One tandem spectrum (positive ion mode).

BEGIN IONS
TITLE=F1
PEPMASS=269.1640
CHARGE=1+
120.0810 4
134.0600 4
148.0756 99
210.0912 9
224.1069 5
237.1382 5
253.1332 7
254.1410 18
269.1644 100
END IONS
Ion C17H21N2O+, likely [M+H]+ of C17H20N2O; structure open. Confidence 0.74. Retention 2.8 min.
Peak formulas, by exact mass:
- m/z 148.0756 C9H10NO+
- m/z 210.0912 C14H12NO+
- m/z 224.1069 C15H14NO+
- m/z 237.1382 C16H17N2+
- m/z 253.1332 C16H17N2O+
- m/z 254.1410 C16H18N2O+•
- m/z 269.1644 precursor
Structure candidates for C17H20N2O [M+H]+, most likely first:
- Michler`s ketone, CN(C)c1ccc(C(=O)c2ccc(N(C)C)cc2)cc1 34%
- not listed 66%

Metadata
Sample origin: Golden Syrian hamster
Instrument: Q Exactive Plus
Preparation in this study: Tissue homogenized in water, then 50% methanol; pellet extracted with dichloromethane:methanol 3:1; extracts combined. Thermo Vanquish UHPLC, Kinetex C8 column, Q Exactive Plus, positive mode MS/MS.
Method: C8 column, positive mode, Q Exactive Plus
Health: infected with Leishmania donovani
Material: gut
Treatment: no antibiotics
Title: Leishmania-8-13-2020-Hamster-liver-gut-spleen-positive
